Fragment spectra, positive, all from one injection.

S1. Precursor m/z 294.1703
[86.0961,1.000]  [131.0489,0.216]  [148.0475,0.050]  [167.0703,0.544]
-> Composition C16H24NO4+; not identified further. Confidence 0.97. Eluted at 6.6 min.
Peak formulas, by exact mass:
  86.0961 C5H12N+
  131.0489 C9H7O+
  167.0703 C9H11O3+

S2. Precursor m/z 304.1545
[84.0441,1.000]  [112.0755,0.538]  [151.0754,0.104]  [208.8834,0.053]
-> Composition C17H22NO4+; not identified further. Confidence 0.99. Eluted at 6.6 min.
Peak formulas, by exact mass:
  84.0441 C4H6NO+
  112.0755 C6H10NO+
  151.0754 C9H11O2+

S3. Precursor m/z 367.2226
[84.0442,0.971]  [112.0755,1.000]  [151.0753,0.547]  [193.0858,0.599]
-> Ion C19H31N2O5+; neutral C19H30N2O5, RDBE 6; structure open. Eluted at 6.6 min.
Peak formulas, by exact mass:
  84.0442 C4H6NO+
  112.0755 C6H10NO+
  151.0753 C9H11O2+
  193.0858 C11H13O3+

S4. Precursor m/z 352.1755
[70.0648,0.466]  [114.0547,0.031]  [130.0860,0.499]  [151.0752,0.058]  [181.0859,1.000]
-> Composition C18H26NO6+; not identified further. Confidence 1.00. Eluted at 6.6 min.
Peak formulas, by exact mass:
  70.0648 C4H8N+
  130.0860 C6H12NO2+
  151.0752 C9H11O2+
  181.0859 C10H13O3+

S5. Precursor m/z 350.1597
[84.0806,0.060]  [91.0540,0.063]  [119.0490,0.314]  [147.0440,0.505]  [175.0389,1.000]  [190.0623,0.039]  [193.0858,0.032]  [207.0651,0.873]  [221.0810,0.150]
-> Composition C18H24NO6+; not identified further. Likely class: Cinnamic acids and derivatives. Confidence 0.98. Eluted at 6.6 min.
Peak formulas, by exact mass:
  84.0806 C5H10N+
  91.0540 C7H7+
  119.0490 C8H7O+
  147.0440 C9H7O2+
  175.0389 C10H7O3+
  207.0651 C11H11O4+
  221.0810 C12H13O4+

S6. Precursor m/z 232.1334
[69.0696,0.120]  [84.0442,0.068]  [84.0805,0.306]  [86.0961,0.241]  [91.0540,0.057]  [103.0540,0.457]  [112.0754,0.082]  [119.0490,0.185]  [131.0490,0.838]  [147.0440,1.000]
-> Composition C14H18NO2+; not identified further. Confidence 0.97. Eluted at 6.6 min.
Peak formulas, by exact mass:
  69.0696 C5H9+
  84.0442 C4H6NO+
  84.0805 C5H10N+
  86.0961 C5H12N+
  91.0540 C7H7+
  103.0540 C8H7+
  112.0754 C6H10NO+
  119.0490 C8H7O+
  131.0490 C9H7O+
  147.0440 C9H7O2+ (C5H11N lost)
Ranked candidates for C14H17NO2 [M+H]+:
  26% 3-(4-hydroxyphenyl)-1-piperidin-1-ylprop-2-en-1-one, O=C(C=Cc1ccc(O)cc1)N1CCCCC1
  74% not listed

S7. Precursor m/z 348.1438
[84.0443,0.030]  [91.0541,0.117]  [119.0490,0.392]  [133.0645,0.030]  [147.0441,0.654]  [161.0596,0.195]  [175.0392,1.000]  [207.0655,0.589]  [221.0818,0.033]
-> Composition C18H22NO6+; not identified further. Confidence 0.97. Eluted at 6.6 min.
Peak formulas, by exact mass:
  91.0541 C7H7+
  119.0490 C8H7O+
  147.0441 C9H7O2+
  161.0596 C10H9O2+
  175.0392 C10H7O3+
  207.0655 C11H11O4+

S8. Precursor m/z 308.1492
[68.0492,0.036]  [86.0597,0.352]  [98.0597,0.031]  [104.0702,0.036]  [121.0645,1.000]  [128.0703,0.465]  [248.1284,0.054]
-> Composition C16H22NO5+; not identified further. Likely class: Phenol ethers. Confidence 1.00. Eluted at 6.6 min.
Peak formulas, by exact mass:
  86.0597 C4H8NO+
  121.0645 C8H9O+
  128.0703 C6H10NO2+
  248.1284 C14H18NO3+ (C2H4O2 lost)

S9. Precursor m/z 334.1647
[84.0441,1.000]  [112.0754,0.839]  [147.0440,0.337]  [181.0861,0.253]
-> Best ion formula, uncertain: C18H24NO5+. Confidence 0.54. Eluted at 6.6 min.
Peak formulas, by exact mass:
  84.0441 C4H6NO+
  112.0754 C6H10NO+
  147.0440 C9H7O2+
  181.0861 C10H13O3+

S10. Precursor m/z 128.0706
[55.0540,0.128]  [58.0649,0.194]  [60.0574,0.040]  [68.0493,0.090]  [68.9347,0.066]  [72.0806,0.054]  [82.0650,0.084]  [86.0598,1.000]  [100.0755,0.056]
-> Composition C6H10NO2+; not identified further. Confidence 1.00. Eluted at 6.7 min.
Peak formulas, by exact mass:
  55.0540 C4H7+ (C2H3NO2 lost)
  58.0649 C3H8N+ (C3H2O2 lost)
  68.0493 C4H6N+ (C2H4O2 lost)
  72.0806 C4H10N+ (C2O2 lost)
  82.0650 C5H8N+ (CH2O2 lost)
  86.0598 C4H8NO+ (C2H2O lost)
  100.0755 C5H10NO+ (CO lost)

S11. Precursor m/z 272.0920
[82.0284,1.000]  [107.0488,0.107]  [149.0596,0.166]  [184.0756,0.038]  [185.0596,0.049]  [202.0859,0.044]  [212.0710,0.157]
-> Composition C15H14NO4+; not identified further. Confidence 0.96. Eluted at 6.7 min.
Peak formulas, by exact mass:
  82.0284 C4H4NO+
  107.0488 C7H7O+
  149.0596 C9H9O2+
  185.0596 C12H9O2+ (C3H5NO2 lost)
  202.0859 C12H12NO2+ (C3H2O2 lost)
  212.0710 C13H10NO2+ (C2H4O2 lost)

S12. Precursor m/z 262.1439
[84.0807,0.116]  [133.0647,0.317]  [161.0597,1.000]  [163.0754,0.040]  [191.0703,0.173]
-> C15H20NO3+; most likely C15H19NO3 as [M+H]+. No structure assigned. Confidence 0.99. Eluted at 6.7 min.
Peak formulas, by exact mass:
  84.0807 C5H10N+
  133.0647 C9H9O+
  161.0597 C10H9O2+
  163.0754 C10H11O2+ (C5H9NO lost)
  191.0703 C11H11O3+ (C4H9N lost)

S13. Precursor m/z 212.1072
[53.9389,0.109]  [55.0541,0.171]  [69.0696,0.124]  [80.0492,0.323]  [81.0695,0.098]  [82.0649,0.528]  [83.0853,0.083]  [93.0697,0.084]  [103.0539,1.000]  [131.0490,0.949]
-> Composition C14H14NO+; not identified further. Confidence 0.99. Eluted at 6.8 min.
Peak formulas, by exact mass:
  55.0541 C4H7+
  69.0696 C5H9+
  80.0492 C5H6N+
  81.0695 C6H9+
  82.0649 C5H8N+
  93.0697 C7H9+
  103.0539 C8H7+
  131.0490 C9H7O+ (C5H7N lost)

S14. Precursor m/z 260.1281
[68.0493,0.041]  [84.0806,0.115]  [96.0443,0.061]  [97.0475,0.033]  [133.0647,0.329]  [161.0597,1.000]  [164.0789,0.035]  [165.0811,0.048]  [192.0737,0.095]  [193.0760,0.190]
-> Composition C15H18NO3+; not identified further. Confidence 1.00. Eluted at 6.9 min.
Peak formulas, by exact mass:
  68.0493 C4H6N+
  84.0806 C5H10N+
  96.0443 C5H6NO+
  133.0647 C9H9O+
  161.0597 C10H9O2+ (C5H9NO lost)

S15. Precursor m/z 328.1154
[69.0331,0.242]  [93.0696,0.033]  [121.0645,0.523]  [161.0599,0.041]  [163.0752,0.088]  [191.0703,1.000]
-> Composition C16H19NNaO5+; not identified further. This ion alone may not settle the call. Confidence 0.93. Eluted at 6.9 min.
Peak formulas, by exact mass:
  69.0331 C4H5O+
  121.0645 C8H9O+
  161.0599 C10H9O2+
  163.0752 C10H11O2+
  191.0703 C11H11O3+

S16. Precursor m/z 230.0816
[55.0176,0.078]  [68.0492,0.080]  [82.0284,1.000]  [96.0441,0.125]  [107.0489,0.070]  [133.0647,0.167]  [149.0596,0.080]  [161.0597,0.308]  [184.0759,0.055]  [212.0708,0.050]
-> C13H12NO3+; most likely C13H11NO3 as [M+H]+. No structure assigned. Confidence 0.97. Eluted at 6.9 min.
Peak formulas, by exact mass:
  55.0176 C3H3O+
  68.0492 C4H6N+
  82.0284 C4H4NO+
  96.0441 C5H6NO+
  107.0489 C7H7O+
  133.0647 C9H9O+ (C4H3NO2 lost)
  149.0596 C9H9O2+ (C4H3NO lost)
  161.0597 C10H9O2+ (C3H3NO lost)
  184.0759 C12H10NO+ (CH2O2 lost)
  212.0708 C13H10NO2+ (H2O lost)

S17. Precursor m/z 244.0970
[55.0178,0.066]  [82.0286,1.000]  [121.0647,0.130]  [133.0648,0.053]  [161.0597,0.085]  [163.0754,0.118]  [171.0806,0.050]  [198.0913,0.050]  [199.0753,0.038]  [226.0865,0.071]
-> C14H14NO3+; most likely C14H13NO3 as [M+H]+. No structure assigned. Confidence 0.95. Eluted at 7.0 min.
Peak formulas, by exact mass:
  55.0178 C3H3O+
  82.0286 C4H4NO+
  121.0647 C8H9O+
  133.0648 C9H9O+
  161.0597 C10H9O2+ (C4H5NO lost)
  163.0754 C10H11O2+ (C4H3NO lost)
  171.0806 C12H11O+ (C2H3NO2 lost)
  198.0913 C13H12NO+ (CH2O2 lost)
  226.0865 C14H12NO2+ (H2O lost)

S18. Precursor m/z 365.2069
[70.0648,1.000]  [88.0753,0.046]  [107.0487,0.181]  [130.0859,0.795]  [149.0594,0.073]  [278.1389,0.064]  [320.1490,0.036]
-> Formula only (level 4): C19H28N2O5, [M+H]+. Eluted at 7.0 min.
Peak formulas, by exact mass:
  70.0648 C4H8N+
  88.0753 C4H10NO+
  107.0487 C7H7O+
  130.0859 C6H12NO2+
  149.0594 C9H9O2+
  278.1389 C15H20NO4+ (C4H9NO lost)

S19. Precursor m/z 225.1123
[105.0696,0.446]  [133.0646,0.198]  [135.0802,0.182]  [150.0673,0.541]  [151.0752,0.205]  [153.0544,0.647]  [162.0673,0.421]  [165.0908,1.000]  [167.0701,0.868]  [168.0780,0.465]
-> Composition C12H17O4+; not identified further. Likely class: Benzene and substituted derivatives. Confidence 1.00. Eluted at 7.0 min.
Peak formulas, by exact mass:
  105.0696 C8H9+
  133.0646 C9H9O+ (C3H8O3 lost)
  135.0802 C9H11O+ (C3H6O3 lost)
  150.0673 C9H10O2+•
  151.0752 C9H11O2+ (C3H6O2 lost)
  153.0544 C8H9O3+ (C4H8O lost)
  162.0673 C10H10O2+•
  165.0908 C10H13O2+ (C2H4O2 lost)
  167.0701 C9H11O3+ (C3H6O lost)
  168.0780 C9H12O3+•
Ranked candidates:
  9% 1-(2,4,5-trimethoxyphenyl)propane-1,2-diol, COc1cc(OC)c(C(O)C(C)O)cc1OC as [M+H-H2O]+
  6% Acoramone, COc1cc(OC)c(OC)cc1CC(C)=O as [M+H]+
  85% not listed

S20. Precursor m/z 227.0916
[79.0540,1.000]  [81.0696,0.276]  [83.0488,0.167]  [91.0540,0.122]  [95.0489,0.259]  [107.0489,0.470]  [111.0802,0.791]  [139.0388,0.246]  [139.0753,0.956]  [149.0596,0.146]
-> C11H15O5+; most likely C11H14O5 as [M+H]+. No structure assigned. Confidence 1.00. Eluted at 7.1 min.
Peak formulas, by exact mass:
  79.0540 C6H7+
  81.0696 C6H9+
  83.0488 C5H7O+
  91.0540 C7H7+
  95.0489 C6H7O+
  107.0489 C7H7O+
  111.0802 C7H11O+
  139.0388 C7H7O3+ (C4H8O2 lost)
  139.0753 C8H11O2+ (C3H4O3 lost)
  149.0596 C9H9O2+ (C2H6O3 lost)

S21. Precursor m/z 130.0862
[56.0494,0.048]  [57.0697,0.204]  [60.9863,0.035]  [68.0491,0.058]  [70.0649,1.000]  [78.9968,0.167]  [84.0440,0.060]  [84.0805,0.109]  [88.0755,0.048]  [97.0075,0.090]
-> Composition C6H12NO2+; not identified further. Confidence 1.00. Eluted at 7.2 min.
Peak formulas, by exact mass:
  56.0494 C3H6N+ (C3H6O2 lost)
  57.0697 C4H9+ (C2H3NO2 lost)
  68.0491 C4H6N+ (C2H6O2 lost)
  70.0649 C4H8N+ (C2H4O2 lost)
  84.0440 C4H6NO+ (C2H6O lost)
  84.0805 C5H10N+ (CH2O2 lost)
  88.0755 C4H10NO+ (C2H2O lost)

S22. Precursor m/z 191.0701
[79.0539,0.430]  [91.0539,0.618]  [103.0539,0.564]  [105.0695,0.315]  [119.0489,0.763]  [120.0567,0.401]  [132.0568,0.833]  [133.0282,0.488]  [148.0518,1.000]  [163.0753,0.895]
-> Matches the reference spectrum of 3,4-Dimethoxycinnamic acid. Formula C11H12O4, ion [M+H-H2O]+, structure COc1ccc(C=CC(=O)O)cc1OC. Eluted at 7.2 min.
Peak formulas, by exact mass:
  79.0539 C6H7+
  91.0539 C7H7+ benzyl/tropylium
  103.0539 C8H7+ (C3H4O3 lost)
  105.0695 C8H9+ (C3H2O3 lost)
  119.0489 C8H7O+ (C3H4O2 lost)
  120.0567 C8H8O+•
  132.0568 C9H8O+•
  133.0282 C8H5O2+ (C3H6O lost)
  148.0518 C9H8O2+•
  163.0753 C10H11O2+ (CO lost)

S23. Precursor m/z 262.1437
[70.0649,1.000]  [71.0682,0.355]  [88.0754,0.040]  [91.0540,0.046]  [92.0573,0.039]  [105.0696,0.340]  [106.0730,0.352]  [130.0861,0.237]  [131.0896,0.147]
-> C15H20NO3+; most likely C15H19NO3 as [M+H]+. No structure assigned. Confidence 0.96. Eluted at 7.3 min.
Peak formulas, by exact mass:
  70.0649 C4H8N+
  91.0540 C7H7+
  105.0696 C8H9+
  130.0861 C6H12NO2+

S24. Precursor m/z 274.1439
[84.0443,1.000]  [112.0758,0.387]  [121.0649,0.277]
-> Composition C16H20NO3+; not identified further. Confidence 0.99. Eluted at 7.4 min.
Peak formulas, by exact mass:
  84.0443 C4H6NO+
  112.0758 C6H10NO+
  121.0649 C8H9O+

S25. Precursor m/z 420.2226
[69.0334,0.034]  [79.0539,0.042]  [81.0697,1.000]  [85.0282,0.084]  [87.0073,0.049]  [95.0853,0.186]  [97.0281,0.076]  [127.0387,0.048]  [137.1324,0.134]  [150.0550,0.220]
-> Composition C19H34NO9+; not identified further. Confidence 1.00. Eluted at 7.4 min.
Peak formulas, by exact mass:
  79.0539 C6H7+
  81.0697 C6H9+
  85.0282 C4H5O2+
  87.0073 C3H3O3+
  95.0853 C7H11+
  97.0281 C5H5O2+
  127.0387 C6H7O3+
  137.1324 C10H17+
  150.0550 C8H8NO2+

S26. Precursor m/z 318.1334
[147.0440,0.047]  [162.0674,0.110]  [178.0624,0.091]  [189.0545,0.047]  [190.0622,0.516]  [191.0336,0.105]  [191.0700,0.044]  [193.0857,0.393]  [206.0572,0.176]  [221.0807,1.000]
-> C17H19NO5, seen as [M+H]+. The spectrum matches Piperlongumine, COc1cc(C=CC(=O)N2CCC=CC2=O)cc(OC)c1OC (MSI level 2). Eluted at 7.4 min.
Peak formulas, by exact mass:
  147.0440 C9H7O2+ coumaroyl acylium
  162.0674 C10H10O2+•
  189.0545 C11H9O3+
  190.0622 C11H10O3+•
  191.0336 C10H7O4+
  191.0700 C11H11O3+
  193.0857 C11H13O3+ (*C=Cc1cc(OC)c(OC)c(OC)c1)
  206.0572 C11H10O4+•
  221.0807 C12H13O4+ (*C(=O)C=Cc1cc(OC)c(OC)c(OC)c1)

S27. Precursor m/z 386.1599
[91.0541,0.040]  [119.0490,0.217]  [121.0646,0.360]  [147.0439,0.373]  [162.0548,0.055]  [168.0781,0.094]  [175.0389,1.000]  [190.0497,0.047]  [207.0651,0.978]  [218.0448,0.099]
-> Composition C21H24NO6+; not identified further. Confidence 1.00. Eluted at 7.4 min.
Peak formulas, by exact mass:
  91.0541 C7H7+
  119.0490 C8H7O+
  121.0646 C8H9O+
  147.0439 C9H7O2+
  162.0548 C9H8NO2+
  175.0389 C10H7O3+
  190.0497 C10H8NO3+
  207.0651 C11H11O4+
  218.0448 C11H8NO4+

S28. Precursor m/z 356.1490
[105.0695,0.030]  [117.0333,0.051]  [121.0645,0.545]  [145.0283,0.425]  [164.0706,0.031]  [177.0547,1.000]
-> Composition C20H22NO5+; not identified further. Likely class: Cinnamic acids and derivatives. Confidence 1.00. Eluted at 7.5 min.
Peak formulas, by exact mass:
  117.0333 C8H5O+
  121.0645 C8H9O+
  145.0283 C9H5O2+
  177.0547 C10H9O3+

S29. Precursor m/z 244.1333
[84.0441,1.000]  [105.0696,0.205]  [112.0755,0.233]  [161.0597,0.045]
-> Composition C15H18NO2+; not identified further. Confidence 0.99. Eluted at 7.5 min.
Peak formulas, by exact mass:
  84.0441 C4H6NO+
  105.0696 C8H9+
  112.0755 C6H10NO+
  161.0597 C10H9O2+ (C5H9N lost)

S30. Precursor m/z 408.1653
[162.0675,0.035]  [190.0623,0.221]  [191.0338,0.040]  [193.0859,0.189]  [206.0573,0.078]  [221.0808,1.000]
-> Best ion formula, uncertain: C20H26NO8+. Confidence 0.58. Eluted at 7.6 min.
Peak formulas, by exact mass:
  190.0623 C11H10O3+•
  191.0338 C10H7O4+
  193.0859 C11H13O3+
  221.0808 C12H13O4+

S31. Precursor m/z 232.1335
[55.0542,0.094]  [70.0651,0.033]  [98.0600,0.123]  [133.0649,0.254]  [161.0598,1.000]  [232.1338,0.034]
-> Composition C14H18NO2+; not identified further. Likely class: Cinnamic acids and derivatives. Confidence 1.00. Eluted at 7.7 min.
Peak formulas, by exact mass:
  55.0542 C4H7+
  98.0600 C5H8NO+
  133.0649 C9H9O+ (C5H9NO lost)
  161.0598 C10H9O2+ (C4H9N lost)
  232.1338 C14H18NO2+ (precursor)

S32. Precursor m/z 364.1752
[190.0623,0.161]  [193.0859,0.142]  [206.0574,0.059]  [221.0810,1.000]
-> Composition C19H26NO6+; not identified further. Confidence 0.99. Eluted at 7.8 min.
Peak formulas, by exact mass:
  190.0623 C11H10O3+•
  193.0859 C11H13O3+
  221.0810 C12H13O4+

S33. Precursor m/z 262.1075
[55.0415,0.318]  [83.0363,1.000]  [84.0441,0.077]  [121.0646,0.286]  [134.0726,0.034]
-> C14H16NO4+; most likely C14H15NO4 as [M+H]+. No structure assigned. Confidence 0.77. Eluted at 7.8 min.
Peak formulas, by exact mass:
  84.0441 C4H6NO+
  121.0646 C8H9O+

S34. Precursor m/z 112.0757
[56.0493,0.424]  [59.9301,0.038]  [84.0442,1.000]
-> Composition C6H10NO+; not identified further. Confidence 0.99. Eluted at 7.8 min.
Peak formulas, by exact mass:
  56.0493 C3H6N+ (C3H4O lost)
  84.0442 C4H6NO+ (C2H4 lost)

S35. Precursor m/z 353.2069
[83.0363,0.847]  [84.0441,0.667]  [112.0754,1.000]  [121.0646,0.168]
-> Best ion formula, uncertain: C18H29N2O5+. This ion alone may not settle the call. Confidence 0.80. Eluted at 7.9 min.
Peak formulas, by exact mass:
  84.0441 C4H6NO+
  112.0754 C6H10NO+
  121.0646 C8H9O+

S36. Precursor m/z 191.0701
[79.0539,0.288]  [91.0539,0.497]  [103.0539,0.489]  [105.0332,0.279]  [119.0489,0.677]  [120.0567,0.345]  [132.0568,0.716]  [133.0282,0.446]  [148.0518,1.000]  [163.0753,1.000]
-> 3,4-Dimethoxycinnamic acid, C11H12O4, [M+H-H2O]+, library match (level 2). SMILES COc1ccc(C=CC(=O)O)cc1OC. Eluted at 7.9 min.
Peak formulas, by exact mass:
  79.0539 C6H7+
  91.0539 C7H7+ benzyl/tropylium
  103.0539 C8H7+ (C3H4O3 lost)
  105.0332 C7H5O+ (C4H6O2 lost)
  119.0489 C8H7O+ (C3H4O2 lost)
  120.0567 C8H8O+•
  132.0568 C9H8O+•
  133.0282 C8H5O2+ (C3H6O lost)
  148.0518 C9H8O2+•
  163.0753 C10H11O2+ (CO lost)

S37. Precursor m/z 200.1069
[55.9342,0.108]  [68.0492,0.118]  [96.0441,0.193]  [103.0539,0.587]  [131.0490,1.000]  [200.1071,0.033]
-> C13H14NO+; most likely C13H13NO as [M+H]+. No structure assigned. Confidence 0.82. Eluted at 8.0 min.
Peak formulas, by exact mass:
  68.0492 C4H6N+
  96.0441 C5H6NO+
  103.0539 C8H7+ (C5H7NO lost)
  131.0490 C9H7O+ (C4H7N lost)
  200.1071 C13H14NO+ (precursor)

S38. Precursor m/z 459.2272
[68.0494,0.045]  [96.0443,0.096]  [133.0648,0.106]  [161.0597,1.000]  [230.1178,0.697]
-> Composition C28H31N2O4+; not identified further. Confidence 0.91. Eluted at 8.0 min.
Peak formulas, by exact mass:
  68.0494 C4H6N+
  96.0443 C5H6NO+
  133.0648 C9H9O+
  161.0597 C10H9O2+
  230.1178 C14H16NO2+

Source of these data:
Organism: Piper
Mass spectrometer: Orbitrap ID-X
Preparation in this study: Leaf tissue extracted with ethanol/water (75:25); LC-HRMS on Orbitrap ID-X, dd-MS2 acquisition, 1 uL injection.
Run details: material: leaf; method: LC-HRMS Orbitrap ID-X, dd-MS2, 1 uL injection; extract: ethanol/water 75:25
Data set: Piper Plants LC-HRMS Screening
